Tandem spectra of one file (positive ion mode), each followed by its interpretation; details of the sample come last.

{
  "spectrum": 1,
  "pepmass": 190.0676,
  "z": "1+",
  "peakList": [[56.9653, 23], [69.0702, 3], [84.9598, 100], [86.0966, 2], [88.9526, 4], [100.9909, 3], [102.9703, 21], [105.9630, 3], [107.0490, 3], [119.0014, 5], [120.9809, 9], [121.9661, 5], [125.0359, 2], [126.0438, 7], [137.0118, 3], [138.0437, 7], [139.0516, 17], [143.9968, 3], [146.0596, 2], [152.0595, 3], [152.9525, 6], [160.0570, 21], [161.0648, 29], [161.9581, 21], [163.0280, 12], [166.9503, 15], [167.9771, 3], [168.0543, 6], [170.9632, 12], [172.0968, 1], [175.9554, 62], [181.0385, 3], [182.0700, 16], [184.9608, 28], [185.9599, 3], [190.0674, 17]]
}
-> Unassigned. Elutes at 1.9 min.

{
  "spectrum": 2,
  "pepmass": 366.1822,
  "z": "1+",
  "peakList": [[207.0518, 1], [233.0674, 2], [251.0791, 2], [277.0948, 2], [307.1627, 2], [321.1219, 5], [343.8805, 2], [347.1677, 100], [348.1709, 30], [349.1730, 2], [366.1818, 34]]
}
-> Not annotated. Elutes at 1.9 min.

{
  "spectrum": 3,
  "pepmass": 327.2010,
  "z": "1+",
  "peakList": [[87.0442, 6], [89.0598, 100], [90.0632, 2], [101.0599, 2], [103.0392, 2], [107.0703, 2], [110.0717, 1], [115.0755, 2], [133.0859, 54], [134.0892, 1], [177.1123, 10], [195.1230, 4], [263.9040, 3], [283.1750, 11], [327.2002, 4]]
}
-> The ion is C14H31O8+. Class: Organooxygen compounds. Elutes at 2.0 min.
Peak formulas, by exact mass: m/z 87.0442 C4H7O2+; m/z 89.0598 C4H9O2+; m/z 177.1123 C8H17O4+; m/z 283.1750 C12H27O7+ loss of C2H4O; m/z 327.2002 C14H31O8+ (precursor)

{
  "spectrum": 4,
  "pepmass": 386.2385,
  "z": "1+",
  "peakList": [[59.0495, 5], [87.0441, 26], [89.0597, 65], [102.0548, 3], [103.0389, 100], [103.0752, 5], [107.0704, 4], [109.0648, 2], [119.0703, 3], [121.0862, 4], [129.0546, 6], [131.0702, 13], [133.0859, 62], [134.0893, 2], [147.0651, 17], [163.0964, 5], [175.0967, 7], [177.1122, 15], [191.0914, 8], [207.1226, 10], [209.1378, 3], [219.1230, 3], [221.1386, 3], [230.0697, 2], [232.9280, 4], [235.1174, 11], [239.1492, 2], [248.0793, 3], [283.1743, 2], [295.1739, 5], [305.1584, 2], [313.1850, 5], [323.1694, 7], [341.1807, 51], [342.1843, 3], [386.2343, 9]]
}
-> Ion C16H36NO9+, likely [M+NH4]+ of C16H32O9; structure open. Elutes at 2.0 min.
Peak formulas, by exact mass: m/z 59.0495 C3H7O+; m/z 87.0441 C4H7O2+; m/z 89.0597 C4H9O2+; m/z 103.0389 C4H7O3+; m/z 103.0752 C5H11O2+; m/z 107.0704 C4H11O3+; m/z 129.0546 C6H9O3+; m/z 131.0702 C6H11O3+; m/z 147.0651 C6H11O4+; m/z 163.0964 C7H15O4+; m/z 175.0967 C8H15O4+; m/z 177.1122 C8H17O4+; m/z 191.0914 C8H15O5+; m/z 207.1226 C9H19O5+; m/z 295.1739 C13H27O7+ loss of C3H9NO2; m/z 313.1850 C13H29O8+ loss of C3H7NO; m/z 323.1694 C14H27O8+ loss of C2H9NO; m/z 341.1807 C14H29O9+ loss of C2H7N; m/z 386.2343 C16H36NO9+ (precursor)
Candidates for C16H32O9 [M+NH4]+, with the chance of each: CCOC(=O)COCCOCCOCCOCCOCCOCCO 0.14; none of these 0.86

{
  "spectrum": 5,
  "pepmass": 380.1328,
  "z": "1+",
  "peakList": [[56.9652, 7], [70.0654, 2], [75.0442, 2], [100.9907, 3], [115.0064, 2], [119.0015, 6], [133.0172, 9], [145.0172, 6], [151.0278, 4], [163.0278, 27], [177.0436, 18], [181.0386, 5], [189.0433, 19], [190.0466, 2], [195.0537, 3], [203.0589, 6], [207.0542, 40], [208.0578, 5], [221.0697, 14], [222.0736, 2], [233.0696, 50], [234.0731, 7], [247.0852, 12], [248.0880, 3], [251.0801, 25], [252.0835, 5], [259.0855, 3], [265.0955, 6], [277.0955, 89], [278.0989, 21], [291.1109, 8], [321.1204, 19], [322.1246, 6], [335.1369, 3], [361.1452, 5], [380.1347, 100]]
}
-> Not annotated. Elutes at 2.1 min.

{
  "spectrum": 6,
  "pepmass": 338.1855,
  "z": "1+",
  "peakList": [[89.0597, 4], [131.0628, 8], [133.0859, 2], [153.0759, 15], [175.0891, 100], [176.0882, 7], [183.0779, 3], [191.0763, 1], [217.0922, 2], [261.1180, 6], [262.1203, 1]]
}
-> Unassigned. Elutes at 2.2 min.

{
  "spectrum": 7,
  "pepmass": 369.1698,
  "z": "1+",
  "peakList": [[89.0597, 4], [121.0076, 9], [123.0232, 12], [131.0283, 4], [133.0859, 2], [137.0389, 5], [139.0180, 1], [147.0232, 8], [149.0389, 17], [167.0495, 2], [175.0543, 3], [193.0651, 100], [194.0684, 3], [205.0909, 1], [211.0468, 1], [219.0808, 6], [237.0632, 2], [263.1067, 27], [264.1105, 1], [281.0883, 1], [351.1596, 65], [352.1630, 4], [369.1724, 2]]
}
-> Not annotated. Elutes at 2.2 min.

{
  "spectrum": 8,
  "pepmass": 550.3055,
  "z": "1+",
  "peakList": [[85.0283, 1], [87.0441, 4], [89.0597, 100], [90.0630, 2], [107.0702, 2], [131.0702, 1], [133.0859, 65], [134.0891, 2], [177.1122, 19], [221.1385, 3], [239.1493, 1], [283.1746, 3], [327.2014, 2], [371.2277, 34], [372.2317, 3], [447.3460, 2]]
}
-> Ion C22H48NO14+, likely [M+NH4]+ of C22H44O14; structure open. Class: Organooxygen compounds. Elutes at 2.3 min.
Peak formulas, by exact mass: m/z 87.0441 C4H7O2+; m/z 89.0597 C4H9O2+; m/z 177.1122 C8H17O4+; m/z 371.2277 C16H35O9+
Candidates for C22H44O14 [M+NH4]+, with the chance of each: OCCOCCOCCOCCOCCOCCOCCOCCOC1OC(CO)C(O)C(O)C1O (in silico) 0.20; none of these 0.80

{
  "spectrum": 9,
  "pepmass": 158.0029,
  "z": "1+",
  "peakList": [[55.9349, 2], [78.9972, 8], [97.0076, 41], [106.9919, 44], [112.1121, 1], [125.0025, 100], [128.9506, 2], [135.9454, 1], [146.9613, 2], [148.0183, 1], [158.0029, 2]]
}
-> Unknown. Elutes at 2.3 min.

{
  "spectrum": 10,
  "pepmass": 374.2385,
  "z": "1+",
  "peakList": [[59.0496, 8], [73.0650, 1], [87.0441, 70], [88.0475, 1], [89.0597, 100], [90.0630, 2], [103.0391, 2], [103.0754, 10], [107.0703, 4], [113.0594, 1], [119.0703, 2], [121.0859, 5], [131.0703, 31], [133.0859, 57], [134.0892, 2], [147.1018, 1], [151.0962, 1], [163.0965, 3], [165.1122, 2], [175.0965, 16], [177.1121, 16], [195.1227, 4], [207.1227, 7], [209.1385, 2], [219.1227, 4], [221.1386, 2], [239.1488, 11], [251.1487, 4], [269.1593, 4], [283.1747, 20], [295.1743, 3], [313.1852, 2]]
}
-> Ion C15H36NO9+, likely [M+NH4]+ of C15H32O9; structure open. Class: Organooxygen compounds. Elutes at 2.3 min.
Peak formulas, by exact mass: m/z 59.0496 C3H7O+; m/z 87.0441 C4H7O2+; m/z 89.0597 C4H9O2+; m/z 103.0754 C5H11O2+; m/z 107.0703 C4H11O3+; m/z 131.0703 C6H11O3+; m/z 175.0965 C8H15O4+; m/z 177.1121 C8H17O4+; m/z 195.1227 C8H19O5+; m/z 239.1488 C10H23O6+; m/z 283.1747 C12H27O7+ loss of C3H9NO2
Candidates for C15H32O9 [M+NH4]+, with the chance of each: OCCOCCOCCOCCOCCOCCOCC(O)CO 0.16; none of these 0.84

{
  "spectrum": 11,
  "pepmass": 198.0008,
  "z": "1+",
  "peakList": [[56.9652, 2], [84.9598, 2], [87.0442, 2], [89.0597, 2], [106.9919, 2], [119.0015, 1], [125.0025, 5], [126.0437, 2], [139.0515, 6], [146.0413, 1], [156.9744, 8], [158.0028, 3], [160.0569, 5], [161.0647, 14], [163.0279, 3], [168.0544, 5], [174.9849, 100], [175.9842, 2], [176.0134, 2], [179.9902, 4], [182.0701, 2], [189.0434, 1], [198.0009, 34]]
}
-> Unknown. Elutes at 2.3 min.

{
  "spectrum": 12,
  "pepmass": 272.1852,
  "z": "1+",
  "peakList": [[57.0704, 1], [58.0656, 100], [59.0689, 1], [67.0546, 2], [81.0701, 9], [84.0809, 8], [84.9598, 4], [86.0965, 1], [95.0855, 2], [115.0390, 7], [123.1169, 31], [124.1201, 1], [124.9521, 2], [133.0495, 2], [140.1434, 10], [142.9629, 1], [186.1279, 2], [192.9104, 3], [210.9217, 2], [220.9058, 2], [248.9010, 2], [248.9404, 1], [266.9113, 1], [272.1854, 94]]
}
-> Ion C14H26NO4+, likely [M+H]+ of C14H25NO4; structure open. Class: Fatty Acyls. Elutes at 2.3 min.
Peak formulas, by exact mass: m/z 58.0656 C3H8N+; m/z 81.0701 C6H9+; m/z 84.0809 C5H10N+; m/z 115.0390 C5H7O3+; m/z 123.1169 C9H15+; m/z 140.1434 C9H18N+; m/z 272.1854 C14H26NO4+ (precursor)
Candidates for C14H25NO4 [M+H]+, with the chance of each: COC(=O)CCC(=O)OC1CC(C)(C)NC(C)(C)C1 0.25; CC1(C)CC(OC(=O)CCCC(=O)O)CC(C)(C)N1 0.23; CC(CC(=O)OC1CC(C)(C)NC(C)(C)C1)C(=O)O 0.04; none of these 0.48

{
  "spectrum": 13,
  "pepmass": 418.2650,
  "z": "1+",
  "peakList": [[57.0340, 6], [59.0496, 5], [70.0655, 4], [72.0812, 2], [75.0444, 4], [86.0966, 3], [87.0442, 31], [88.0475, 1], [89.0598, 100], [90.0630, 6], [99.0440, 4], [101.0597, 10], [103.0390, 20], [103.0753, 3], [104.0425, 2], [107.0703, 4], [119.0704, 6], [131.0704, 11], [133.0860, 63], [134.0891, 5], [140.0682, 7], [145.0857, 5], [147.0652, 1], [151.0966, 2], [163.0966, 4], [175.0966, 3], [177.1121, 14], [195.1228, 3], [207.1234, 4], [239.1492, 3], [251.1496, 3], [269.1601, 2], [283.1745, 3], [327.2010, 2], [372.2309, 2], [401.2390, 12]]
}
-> Ion C17H40NO10+, likely [M+NH4]+ of C17H36O10; structure open. Elutes at 2.4 min.
Peak formulas, by exact mass: m/z 57.0340 C3H5O+; m/z 59.0496 C3H7O+; m/z 75.0444 C3H7O2+; m/z 87.0442 C4H7O2+; m/z 89.0598 C4H9O2+; m/z 99.0440 C5H7O2+; m/z 101.0597 C5H9O2+; m/z 103.0390 C4H7O3+; m/z 119.0704 C5H11O3+; m/z 131.0704 C6H11O3+; m/z 145.0857 C7H13O3+; m/z 163.0966 C7H15O4+; m/z 177.1121 C8H17O4+; m/z 207.1234 C9H19O5+; m/z 401.2390 C17H37O10+ loss of NH3

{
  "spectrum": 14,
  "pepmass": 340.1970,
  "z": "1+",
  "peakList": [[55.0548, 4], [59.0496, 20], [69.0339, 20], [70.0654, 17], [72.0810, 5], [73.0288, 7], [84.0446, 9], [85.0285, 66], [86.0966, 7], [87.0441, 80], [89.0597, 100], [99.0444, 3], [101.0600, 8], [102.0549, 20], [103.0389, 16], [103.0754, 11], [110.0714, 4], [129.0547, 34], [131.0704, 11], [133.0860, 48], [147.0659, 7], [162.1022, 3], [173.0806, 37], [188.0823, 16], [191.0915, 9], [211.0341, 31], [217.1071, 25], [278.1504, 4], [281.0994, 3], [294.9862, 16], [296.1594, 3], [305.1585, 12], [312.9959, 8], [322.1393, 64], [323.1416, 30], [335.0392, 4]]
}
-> The ion is C14H30NO8+. Elutes at 2.4 min.
Peak formulas, by exact mass: m/z 59.0496 C3H7O+; m/z 69.0339 C4H5O+; m/z 73.0288 C3H5O2+; m/z 85.0285 C4H5O2+; m/z 87.0441 C4H7O2+; m/z 89.0597 C4H9O2+; m/z 101.0600 C5H9O2+; m/z 103.0389 C4H7O3+; m/z 103.0754 C5H11O2+; m/z 129.0547 C6H9O3+; m/z 131.0704 C6H11O3+; m/z 147.0659 C6H11O4+; m/z 173.0806 C8H13O4+; m/z 191.0915 C8H15O5+; m/z 305.1585 C14H25O7+ loss of H2O + NH3

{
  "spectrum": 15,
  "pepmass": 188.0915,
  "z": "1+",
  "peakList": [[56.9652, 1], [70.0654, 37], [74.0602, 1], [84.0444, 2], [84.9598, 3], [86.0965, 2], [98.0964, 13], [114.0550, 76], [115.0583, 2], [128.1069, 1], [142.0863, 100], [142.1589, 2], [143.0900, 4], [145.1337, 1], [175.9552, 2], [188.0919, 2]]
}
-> Ion C8H14NO4+, likely [M+H]+ of C8H13NO4; structure open. Elutes at 2.4 min.
Peak formulas, by exact mass: m/z 70.0654 C4H8N+; m/z 98.0964 C6H12N+ loss of C2H2O4; m/z 114.0550 C5H8NO2+ loss of C3H6O2; m/z 142.0863 C7H12NO2+ loss of CH2O2; m/z 188.0919 C8H14NO4+ (precursor)

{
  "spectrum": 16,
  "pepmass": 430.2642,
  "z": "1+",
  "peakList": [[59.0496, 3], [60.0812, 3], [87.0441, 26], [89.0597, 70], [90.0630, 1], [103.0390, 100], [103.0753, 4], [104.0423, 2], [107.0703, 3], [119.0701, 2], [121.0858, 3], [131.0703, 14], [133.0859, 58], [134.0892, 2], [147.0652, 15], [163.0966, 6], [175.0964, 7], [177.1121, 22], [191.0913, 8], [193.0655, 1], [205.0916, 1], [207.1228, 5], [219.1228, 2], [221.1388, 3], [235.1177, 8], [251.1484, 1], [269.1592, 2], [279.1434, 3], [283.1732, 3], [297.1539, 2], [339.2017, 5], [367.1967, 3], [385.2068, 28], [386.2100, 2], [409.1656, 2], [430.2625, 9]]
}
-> Ion C18H40NO10+, likely [M+NH4]+ of C18H36O10; structure open. Elutes at 2.4 min.
Peak formulas, by exact mass: m/z 87.0441 C4H7O2+; m/z 89.0597 C4H9O2+; m/z 103.0390 C4H7O3+; m/z 103.0753 C5H11O2+; m/z 131.0703 C6H11O3+; m/z 147.0652 C6H11O4+; m/z 163.0966 C7H15O4+; m/z 175.0964 C8H15O4+; m/z 177.1121 C8H17O4+; m/z 191.0913 C8H15O5+; m/z 207.1228 C9H19O5+; m/z 235.1177 C10H19O6+; m/z 339.2017 C15H31O8+ loss of C3H9NO2; m/z 385.2068 C16H33O10+ loss of C2H7N; m/z 430.2625 C18H40NO10+ (precursor)
Candidates for C18H36O10 [M+NH4]+, with the chance of each: CCOC(=O)COCCOCCOCCOCCOCCOCCOCCO 0.35; COC(=O)CCOCCOCCOCCOCCOCCOCCOCCO 0.13; none of these 0.52

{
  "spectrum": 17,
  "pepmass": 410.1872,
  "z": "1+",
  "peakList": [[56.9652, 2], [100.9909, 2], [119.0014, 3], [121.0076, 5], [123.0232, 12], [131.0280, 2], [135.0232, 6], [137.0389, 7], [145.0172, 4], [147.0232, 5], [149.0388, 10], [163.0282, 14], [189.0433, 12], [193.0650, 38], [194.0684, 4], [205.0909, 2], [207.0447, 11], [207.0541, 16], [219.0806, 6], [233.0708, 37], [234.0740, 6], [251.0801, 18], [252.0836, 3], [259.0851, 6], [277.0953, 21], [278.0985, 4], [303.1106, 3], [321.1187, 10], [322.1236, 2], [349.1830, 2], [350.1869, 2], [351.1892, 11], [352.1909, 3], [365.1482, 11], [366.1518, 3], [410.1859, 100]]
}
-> No annotation. Elutes at 2.4 min.

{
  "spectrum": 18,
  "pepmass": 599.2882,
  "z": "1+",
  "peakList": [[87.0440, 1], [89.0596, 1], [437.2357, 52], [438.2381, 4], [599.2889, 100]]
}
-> Ion C24H48NaO15+, likely [M+Na]+ of C24H48O15; structure open. Class: Organooxygen compounds. This ion alone may not settle the call. Elutes at 2.5 min.
Peak formulas, by exact mass: m/z 437.2357 C18H38NaO10+; m/z 599.2889 C24H48NaO15+ (precursor)

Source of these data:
Source: Homo sapiens
Mass spectrometer: Q Exactive
Study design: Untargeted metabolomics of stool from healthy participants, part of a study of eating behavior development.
Material: stool
Method: C18 RP-UHPLC, Q Exactive, positive mode
Clinical group: healthy
Extract: ethanol-water (9:1)
Title: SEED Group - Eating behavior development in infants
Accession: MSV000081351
